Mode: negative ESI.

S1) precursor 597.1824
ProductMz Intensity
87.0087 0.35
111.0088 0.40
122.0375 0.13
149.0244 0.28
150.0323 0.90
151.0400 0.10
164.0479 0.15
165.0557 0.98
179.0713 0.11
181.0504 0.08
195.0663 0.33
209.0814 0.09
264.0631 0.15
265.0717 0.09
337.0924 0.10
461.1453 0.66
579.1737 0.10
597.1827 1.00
Composition C27H33O15-; not identified further. Energy setting: 27.5.
Assigned peaks: m/z 87.0087 C3H3O3- | m/z 111.0088 C5H3O3- | m/z 122.0375 C7H6O2-• | m/z 149.0244 C8H5O3- | m/z 150.0323 C8H6O3-• | m/z 151.0400 C8H7O3- | m/z 164.0479 C9H8O3-• | m/z 165.0557 C9H9O3- | m/z 179.0713 C10H11O3- | m/z 181.0504 C9H9O4- | m/z 195.0663 C10H11O4- | m/z 265.0717 C13H13O6- | m/z 461.1453 C23H25O10- | m/z 579.1737 C27H31O14- loss of H2O | m/z 597.1827 C27H33O15- precursor

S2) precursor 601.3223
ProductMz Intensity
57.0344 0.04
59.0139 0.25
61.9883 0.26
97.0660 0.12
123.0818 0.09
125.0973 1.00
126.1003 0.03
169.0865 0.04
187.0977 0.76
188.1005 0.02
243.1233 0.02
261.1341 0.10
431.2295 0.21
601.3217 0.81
Composition C30H49O12-; not identified further. Likely class: Glycerolipids. Energy setting: 27.5.
Assigned peaks: m/z 57.0344 C3H5O- | m/z 59.0139 C2H3O2- | m/z 97.0660 C6H9O- | m/z 123.0818 C8H11O- | m/z 125.0973 C8H13O- | m/z 187.0977 C9H15O4- | m/z 261.1341 C12H21O6- | m/z 431.2295 C21H35O9- | m/z 601.3217 C30H49O12- precursor

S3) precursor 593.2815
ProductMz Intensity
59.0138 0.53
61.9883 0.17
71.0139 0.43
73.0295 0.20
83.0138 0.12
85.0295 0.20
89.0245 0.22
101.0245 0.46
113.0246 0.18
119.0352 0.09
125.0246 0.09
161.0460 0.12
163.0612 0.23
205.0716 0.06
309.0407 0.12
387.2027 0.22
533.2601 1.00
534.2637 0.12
Composition C27H45O14-; not identified further. Energy setting: 27.5.
Assigned peaks: m/z 59.0138 C2H3O2- | m/z 71.0139 C3H3O2- | m/z 73.0295 C3H5O2- | m/z 83.0138 C4H3O2- | m/z 85.0295 C4H5O2- | m/z 89.0245 C3H5O3- | m/z 101.0245 C4H5O3- | m/z 113.0246 C5H5O3- | m/z 119.0352 C4H7O4- | m/z 125.0246 C6H5O3- | m/z 161.0460 C6H9O5- | m/z 163.0612 C6H11O5- | m/z 205.0716 C8H13O6- | m/z 309.0407 C17H9O6- | m/z 387.2027 C19H31O8- | m/z 533.2601 C25H41O12- loss of C2H4O2

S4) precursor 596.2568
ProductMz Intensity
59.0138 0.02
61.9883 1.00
Precursor ion composition C25H42NO15-; no structure assigned. Energy setting: 27.5.

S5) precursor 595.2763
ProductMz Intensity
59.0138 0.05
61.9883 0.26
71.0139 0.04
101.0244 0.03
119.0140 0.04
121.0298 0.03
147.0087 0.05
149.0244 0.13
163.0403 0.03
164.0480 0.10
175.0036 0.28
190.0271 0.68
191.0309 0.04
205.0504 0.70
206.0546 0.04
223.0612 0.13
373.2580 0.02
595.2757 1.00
Composition C30H43O12-; not identified further. Energy setting: 27.5.
Assigned peaks: m/z 59.0138 C2H3O2- | m/z 71.0139 C3H3O2- | m/z 121.0298 C7H5O2- | m/z 149.0244 C8H5O3- | m/z 163.0403 C9H7O3- | m/z 164.0480 C9H8O3-• | m/z 190.0271 C10H6O4-• | m/z 205.0504 C11H9O4- | m/z 223.0612 C11H11O5- | m/z 595.2757 C30H43O12- precursor

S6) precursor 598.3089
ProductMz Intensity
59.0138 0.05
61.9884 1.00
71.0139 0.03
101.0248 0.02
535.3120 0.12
No confident match or formula. Energy setting: 27.5.

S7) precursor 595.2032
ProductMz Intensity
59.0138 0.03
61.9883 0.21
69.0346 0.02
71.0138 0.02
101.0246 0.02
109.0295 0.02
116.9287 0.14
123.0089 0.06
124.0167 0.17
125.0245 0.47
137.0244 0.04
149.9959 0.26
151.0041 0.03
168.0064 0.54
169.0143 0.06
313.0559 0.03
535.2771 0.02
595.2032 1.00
Composition C28H35O14-; not identified further. Energy setting: 27.5.
Assigned peaks: m/z 59.0138 C2H3O2- | m/z 69.0346 C4H5O- | m/z 101.0246 C4H5O3- | m/z 124.0167 C6H4O3-• | m/z 125.0245 C6H5O3- | m/z 137.0244 C7H5O3- | m/z 168.0064 C7H4O5-• | m/z 169.0143 C7H5O5- | m/z 595.2032 C28H35O14- precursor

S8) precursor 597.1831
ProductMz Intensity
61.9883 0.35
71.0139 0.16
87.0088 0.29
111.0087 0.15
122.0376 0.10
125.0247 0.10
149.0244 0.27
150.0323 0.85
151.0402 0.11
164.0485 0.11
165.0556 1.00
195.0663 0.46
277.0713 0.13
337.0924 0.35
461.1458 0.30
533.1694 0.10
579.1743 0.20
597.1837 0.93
Composition C27H33O15-; not identified further. Energy setting: 27.5.
Assigned peaks: m/z 71.0139 C3H3O2- | m/z 87.0088 C3H3O3- | m/z 111.0087 C5H3O3- | m/z 122.0376 C7H6O2-• | m/z 125.0247 C6H5O3- | m/z 149.0244 C8H5O3- | m/z 150.0323 C8H6O3-• | m/z 151.0402 C8H7O3- | m/z 164.0485 C9H8O3-• | m/z 165.0556 C9H9O3- | m/z 195.0663 C10H11O4- | m/z 461.1458 C23H25O10- | m/z 579.1743 C27H31O14- loss of H2O | m/z 597.1837 C27H33O15- precursor

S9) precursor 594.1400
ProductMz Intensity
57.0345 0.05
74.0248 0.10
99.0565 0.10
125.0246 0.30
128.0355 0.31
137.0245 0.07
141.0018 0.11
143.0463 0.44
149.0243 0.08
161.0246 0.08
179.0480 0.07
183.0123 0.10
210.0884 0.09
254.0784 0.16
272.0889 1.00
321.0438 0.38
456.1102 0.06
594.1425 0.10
Composition C25H28N3O12S-; not identified further. Energy setting: 27.5.
Assigned peaks: m/z 57.0345 C3H5O- | m/z 74.0248 C2H4NO2- | m/z 99.0565 C4H7N2O- | m/z 125.0246 C6H5O3- | m/z 128.0355 C5H6NO3- | m/z 137.0245 C7H5O3- | m/z 141.0018 C6H5O2S- | m/z 143.0463 C5H7N2O3- | m/z 149.0243 C8H5O3- | m/z 161.0246 C9H5O3- | m/z 183.0123 C8H7O3S- | m/z 210.0884 C9H12N3O3- | m/z 254.0784 C10H12N3O5- | m/z 272.0889 C10H14N3O6- | m/z 456.1102 C18H22N3O9S- | m/z 594.1425 C25H28N3O12S- precursor

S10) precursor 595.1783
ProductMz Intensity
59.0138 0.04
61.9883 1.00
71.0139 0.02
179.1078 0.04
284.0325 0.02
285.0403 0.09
No annotation. Energy setting: 27.5.

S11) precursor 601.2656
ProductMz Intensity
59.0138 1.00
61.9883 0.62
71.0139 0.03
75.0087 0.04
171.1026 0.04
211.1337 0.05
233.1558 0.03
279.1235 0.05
Unassigned. Energy setting: 27.5.

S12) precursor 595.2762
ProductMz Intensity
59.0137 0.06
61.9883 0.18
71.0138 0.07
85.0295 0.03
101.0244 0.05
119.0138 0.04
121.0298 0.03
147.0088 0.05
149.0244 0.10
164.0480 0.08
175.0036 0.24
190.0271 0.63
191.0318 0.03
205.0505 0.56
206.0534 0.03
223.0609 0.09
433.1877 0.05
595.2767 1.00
Composition C30H43O12-; not identified further. Energy setting: 27.5.
Assigned peaks: m/z 59.0137 C2H3O2- | m/z 71.0138 C3H3O2- | m/z 85.0295 C4H5O2- | m/z 101.0244 C4H5O3- | m/z 121.0298 C7H5O2- | m/z 149.0244 C8H5O3- | m/z 164.0480 C9H8O3-• | m/z 190.0271 C10H6O4-• | m/z 205.0505 C11H9O4- | m/z 223.0609 C11H11O5- | m/z 433.1877 C23H29O8- | m/z 595.2767 C30H43O12- precursor

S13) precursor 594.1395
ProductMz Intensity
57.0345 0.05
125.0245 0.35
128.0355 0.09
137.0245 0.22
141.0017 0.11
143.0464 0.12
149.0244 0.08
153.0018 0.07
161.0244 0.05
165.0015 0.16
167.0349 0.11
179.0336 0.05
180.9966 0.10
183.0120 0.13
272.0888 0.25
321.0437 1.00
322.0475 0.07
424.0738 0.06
Composition C25H28N3O12S-; not identified further. Likely class: Carboxylic acids and derivatives. Energy setting: 27.5.
Assigned peaks: m/z 57.0345 C3H5O- | m/z 125.0245 C6H5O3- | m/z 128.0355 C5H6NO3- | m/z 137.0245 C7H5O3- | m/z 141.0017 C6H5O2S- | m/z 143.0464 C5H7N2O3- | m/z 149.0244 C8H5O3- | m/z 153.0018 C7H5O2S- | m/z 161.0244 C9H5O3- | m/z 165.0015 C8H5O2S- | m/z 167.0349 C8H7O4- | m/z 180.9966 C8H5O3S- | m/z 183.0120 C8H7O3S- | m/z 272.0888 C10H14N3O6-

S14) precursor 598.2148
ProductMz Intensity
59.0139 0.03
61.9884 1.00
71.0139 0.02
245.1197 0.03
The ion is best explained as C27H36NO14-. Energy setting: 27.5.

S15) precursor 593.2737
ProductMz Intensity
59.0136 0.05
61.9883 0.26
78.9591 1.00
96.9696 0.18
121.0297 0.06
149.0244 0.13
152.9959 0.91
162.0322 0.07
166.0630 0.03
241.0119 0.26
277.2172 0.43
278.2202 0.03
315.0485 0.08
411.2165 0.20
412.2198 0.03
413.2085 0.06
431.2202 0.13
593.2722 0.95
lysophosphatidylinositol; LPI 18:3; C27H47O12P; [M-H]-. Energy setting: 27.5.
Assigned peaks: m/z 59.0136 C2H3O2- | m/z 78.9591 O3P- | m/z 96.9696 H2O4P- | m/z 121.0297 C7H5O2- | m/z 149.0244 C8H5O3- | m/z 152.9959 C3H6O5P- | m/z 241.0119 C6H10O8P- | m/z 277.2172 C18H29O2- | m/z 315.0485 C9H16O10P- | m/z 411.2165 C18H36O8P- | m/z 431.2202 C21H36O7P- | m/z 593.2722 C27H46O12P- precursor

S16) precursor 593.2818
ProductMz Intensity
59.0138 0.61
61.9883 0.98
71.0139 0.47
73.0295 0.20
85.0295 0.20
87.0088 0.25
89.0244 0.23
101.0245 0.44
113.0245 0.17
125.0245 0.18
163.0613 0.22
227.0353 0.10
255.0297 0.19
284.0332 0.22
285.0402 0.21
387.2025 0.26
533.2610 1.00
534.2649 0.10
Composition C27H45O14-; not identified further. Energy setting: 27.5.
Assigned peaks: m/z 59.0138 C2H3O2- | m/z 71.0139 C3H3O2- | m/z 73.0295 C3H5O2- | m/z 85.0295 C4H5O2- | m/z 87.0088 C3H3O3- | m/z 89.0244 C3H5O3- | m/z 101.0245 C4H5O3- | m/z 113.0245 C5H5O3- | m/z 125.0245 C6H5O3- | m/z 163.0613 C6H11O5- | m/z 227.0353 C13H7O4- | m/z 284.0332 C15H8O6-• | m/z 285.0402 C15H9O6- | m/z 387.2025 C19H31O8- | m/z 533.2610 C25H41O12- loss of C2H4O2

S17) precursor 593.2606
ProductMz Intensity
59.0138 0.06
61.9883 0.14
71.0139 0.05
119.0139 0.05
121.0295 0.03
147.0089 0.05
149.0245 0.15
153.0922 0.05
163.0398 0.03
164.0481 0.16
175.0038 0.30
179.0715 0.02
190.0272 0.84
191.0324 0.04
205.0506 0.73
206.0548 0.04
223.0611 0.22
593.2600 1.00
Composition C30H41O12-; not identified further. Energy setting: 27.5.
Assigned peaks: m/z 59.0138 C2H3O2- | m/z 71.0139 C3H3O2- | m/z 149.0245 C8H5O3- | m/z 153.0922 C9H13O2- | m/z 164.0481 C9H8O3-• | m/z 190.0272 C10H6O4-• | m/z 205.0506 C11H9O4- | m/z 223.0611 C11H11O5- | m/z 593.2600 C30H41O12- precursor

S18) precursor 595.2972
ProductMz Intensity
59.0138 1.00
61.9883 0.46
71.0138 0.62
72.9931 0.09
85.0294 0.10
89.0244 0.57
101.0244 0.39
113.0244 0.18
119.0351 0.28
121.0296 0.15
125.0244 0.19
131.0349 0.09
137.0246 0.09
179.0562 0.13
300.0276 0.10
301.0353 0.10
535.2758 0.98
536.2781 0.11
Best ion formula, uncertain: C27H47O14-. Energy setting: 27.5.
Assigned peaks: m/z 59.0138 C2H3O2- | m/z 71.0138 C3H3O2- | m/z 72.9931 C2HO3- | m/z 85.0294 C4H5O2- | m/z 89.0244 C3H5O3- | m/z 101.0244 C4H5O3- | m/z 113.0244 C5H5O3- | m/z 119.0351 C4H7O4- | m/z 121.0296 C7H5O2- | m/z 125.0244 C6H5O3- | m/z 131.0349 C5H7O4- | m/z 137.0246 C7H5O3- | m/z 179.0562 C6H11O6- | m/z 300.0276 C15H8O7-• | m/z 301.0353 C15H9O7- | m/z 535.2758 C25H43O12- loss of C2H4O2

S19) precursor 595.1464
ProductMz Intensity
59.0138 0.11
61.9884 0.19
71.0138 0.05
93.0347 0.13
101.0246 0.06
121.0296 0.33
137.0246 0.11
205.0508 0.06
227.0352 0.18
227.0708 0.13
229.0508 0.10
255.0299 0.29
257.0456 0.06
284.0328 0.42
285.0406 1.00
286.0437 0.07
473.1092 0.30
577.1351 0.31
Composition C30H27O13-; not identified further. Energy setting: 27.5.
Assigned peaks: m/z 59.0138 C2H3O2- | m/z 71.0138 C3H3O2- | m/z 93.0347 C6H5O- | m/z 101.0246 C4H5O3- | m/z 121.0296 C7H5O2- | m/z 137.0246 C7H5O3- | m/z 205.0508 C11H9O4- | m/z 227.0352 C13H7O4- | m/z 229.0508 C13H9O4- | m/z 257.0456 C14H9O5- | m/z 284.0328 C15H8O6-• | m/z 285.0406 C15H9O6- | m/z 473.1092 C23H21O11- | m/z 577.1351 C30H25O12- loss of H2O

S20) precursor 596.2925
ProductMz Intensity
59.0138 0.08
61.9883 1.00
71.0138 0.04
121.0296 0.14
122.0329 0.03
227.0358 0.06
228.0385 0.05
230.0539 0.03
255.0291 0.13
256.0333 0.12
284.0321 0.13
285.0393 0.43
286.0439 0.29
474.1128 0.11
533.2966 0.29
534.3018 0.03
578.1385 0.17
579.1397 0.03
Unassigned. Energy setting: 27.5.

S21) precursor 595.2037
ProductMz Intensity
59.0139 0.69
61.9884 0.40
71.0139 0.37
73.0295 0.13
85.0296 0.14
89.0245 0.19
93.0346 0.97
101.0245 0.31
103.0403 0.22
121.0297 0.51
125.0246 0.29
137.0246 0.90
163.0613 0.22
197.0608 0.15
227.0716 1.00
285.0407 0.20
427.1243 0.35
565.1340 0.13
Composition C28H35O14-; not identified further. Energy setting: 27.5.
Assigned peaks: m/z 59.0139 C2H3O2- | m/z 71.0139 C3H3O2- | m/z 73.0295 C3H5O2- | m/z 85.0296 C4H5O2- | m/z 89.0245 C3H5O3- | m/z 93.0346 C6H5O- | m/z 101.0245 C4H5O3- | m/z 103.0403 C4H7O3- | m/z 121.0297 C7H5O2- | m/z 125.0246 C6H5O3- | m/z 137.0246 C7H5O3- | m/z 163.0613 C6H11O5- | m/z 197.0608 C13H9O2- | m/z 227.0716 C14H11O3- | m/z 285.0407 C15H9O6-

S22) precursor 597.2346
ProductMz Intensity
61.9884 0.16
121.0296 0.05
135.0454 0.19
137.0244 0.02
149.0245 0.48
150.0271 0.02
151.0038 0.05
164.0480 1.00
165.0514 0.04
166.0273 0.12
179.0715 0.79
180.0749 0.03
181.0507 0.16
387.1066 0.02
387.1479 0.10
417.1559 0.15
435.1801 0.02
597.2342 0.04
Composition C32H37O11-; not identified further. Likely class: Furanoid lignans. Energy setting: 27.5.
Assigned peaks: m/z 121.0296 C7H5O2- | m/z 135.0454 C8H7O2- | m/z 149.0245 C8H5O3- | m/z 164.0480 C9H8O3-• | m/z 166.0273 C8H6O4-• | m/z 179.0715 C10H11O3- | m/z 181.0507 C9H9O4- | m/z 417.1559 C22H25O8- | m/z 597.2342 C32H37O11- precursor

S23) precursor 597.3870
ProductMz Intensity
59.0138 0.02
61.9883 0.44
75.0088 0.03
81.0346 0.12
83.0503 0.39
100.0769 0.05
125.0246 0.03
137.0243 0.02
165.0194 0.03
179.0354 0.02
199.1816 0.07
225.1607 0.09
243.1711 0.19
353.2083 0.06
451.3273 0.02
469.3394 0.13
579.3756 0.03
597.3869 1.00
Composition C30H53N4O8-; not identified further. Likely class: Fatty Acyls. Energy setting: 27.5.
Assigned peaks: m/z 59.0138 C2H3O2- | m/z 75.0088 C2H3O3- | m/z 81.0346 C5H5O- | m/z 83.0503 C5H7O- | m/z 100.0769 C5H10NO- | m/z 125.0246 C6H5O3- | m/z 137.0243 C7H5O3- | m/z 165.0194 C8H5O4- | m/z 179.0354 C9H7O4- | m/z 199.1816 C11H23N2O- | m/z 225.1607 C12H21N2O2- | m/z 243.1711 C12H23N2O3- | m/z 353.2083 C18H29N2O5- | m/z 469.3394 C24H45N4O5- | m/z 597.3869 C30H53N4O8- precursor

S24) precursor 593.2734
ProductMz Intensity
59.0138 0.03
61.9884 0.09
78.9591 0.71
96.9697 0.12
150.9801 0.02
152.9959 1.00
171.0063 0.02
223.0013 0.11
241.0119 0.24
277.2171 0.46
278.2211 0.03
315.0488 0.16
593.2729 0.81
[M-H]- of LPI 18:3, C27H47O12P (rule-based lipid annotation). Double-bond position and branching are not determined. Energy setting: 27.5.
Assigned peaks: m/z 78.9591 O3P- | m/z 96.9697 H2O4P- | m/z 152.9959 C3H6O5P- | m/z 223.0013 C6H8O7P- | m/z 241.0119 C6H10O8P- | m/z 277.2171 C18H29O2- | m/z 315.0488 C9H16O10P- | m/z 593.2729 C27H46O12P- precursor

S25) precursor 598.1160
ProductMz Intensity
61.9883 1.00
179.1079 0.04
No confident match or formula. Energy setting: 27.5.

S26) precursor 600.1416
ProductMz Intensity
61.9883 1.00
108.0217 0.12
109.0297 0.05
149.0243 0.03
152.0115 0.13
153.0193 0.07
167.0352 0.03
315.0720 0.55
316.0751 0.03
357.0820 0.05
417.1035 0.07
No confident match or formula. Energy setting: 27.5.

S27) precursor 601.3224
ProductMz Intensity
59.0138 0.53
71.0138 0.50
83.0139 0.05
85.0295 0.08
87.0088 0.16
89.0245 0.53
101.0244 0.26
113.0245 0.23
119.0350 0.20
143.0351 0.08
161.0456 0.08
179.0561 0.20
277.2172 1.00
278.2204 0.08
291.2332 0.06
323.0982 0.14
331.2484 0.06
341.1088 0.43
Likely formula C30H50O12 ([M-H]-, ion C30H49O12-). Energy setting: 27.5.
Assigned peaks: m/z 59.0138 C2H3O2- | m/z 71.0138 C3H3O2- | m/z 83.0139 C4H3O2- | m/z 85.0295 C4H5O2- | m/z 87.0088 C3H3O3- | m/z 89.0245 C3H5O3- | m/z 101.0244 C4H5O3- | m/z 113.0245 C5H5O3- | m/z 119.0350 C4H7O4- | m/z 143.0351 C6H7O4- | m/z 161.0456 C6H9O5- | m/z 179.0561 C6H11O6- | m/z 277.2172 C18H29O2- | m/z 291.2332 C19H31O2- | m/z 323.0982 C12H19O10- | m/z 341.1088 C12H21O11-
Candidates for C30H50O12 [M-H]-, with the chance of each: CCC=CCC=CCC=CCCCCCCCC(=O)OCC1OC(OC2(CO)OC(CO)C(O)C2O)C(O)C(O)C1O 0.11 | CCC=CCC=CCC=CCCCCCCCC(=O)OCC1OC(CO)(OC2OC(CO)C(O)C(O)C2O)C(O)C1O 0.04 | something else 0.85

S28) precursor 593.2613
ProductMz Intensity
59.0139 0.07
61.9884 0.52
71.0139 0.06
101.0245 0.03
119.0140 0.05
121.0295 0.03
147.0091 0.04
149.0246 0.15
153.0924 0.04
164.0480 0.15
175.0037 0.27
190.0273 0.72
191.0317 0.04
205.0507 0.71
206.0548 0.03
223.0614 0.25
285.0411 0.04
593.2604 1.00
Composition C30H41O12-; not identified further. Energy setting: 27.5.
Assigned peaks: m/z 59.0139 C2H3O2- | m/z 71.0139 C3H3O2- | m/z 101.0245 C4H5O3- | m/z 121.0295 C7H5O2- | m/z 149.0246 C8H5O3- | m/z 153.0924 C9H13O2- | m/z 164.0480 C9H8O3-• | m/z 190.0273 C10H6O4-• | m/z 205.0507 C11H9O4- | m/z 223.0614 C11H11O5- | m/z 285.0411 C15H9O6- | m/z 593.2604 C30H41O12- precursor

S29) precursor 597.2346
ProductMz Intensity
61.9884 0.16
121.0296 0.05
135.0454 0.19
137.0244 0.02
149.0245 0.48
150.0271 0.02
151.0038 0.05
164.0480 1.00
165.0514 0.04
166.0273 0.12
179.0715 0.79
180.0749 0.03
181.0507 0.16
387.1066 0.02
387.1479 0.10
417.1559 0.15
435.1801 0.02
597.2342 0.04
Composition C32H37O11-; not identified further. Likely class: Furanoid lignans. Energy setting: 27.5.
Assigned peaks: m/z 121.0296 C7H5O2- | m/z 135.0454 C8H7O2- | m/z 149.0245 C8H5O3- | m/z 164.0480 C9H8O3-• | m/z 166.0273 C8H6O4-• | m/z 179.0715 C10H11O3- | m/z 181.0507 C9H9O4- | m/z 417.1559 C22H25O8- | m/z 597.2342 C32H37O11- precursor

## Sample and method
Species named by the depositors: Laurus nobilis
Instrument: Q Exactive
Project: Reference metabolome of Laurus nobilis, several tissues, redundant spectra removed
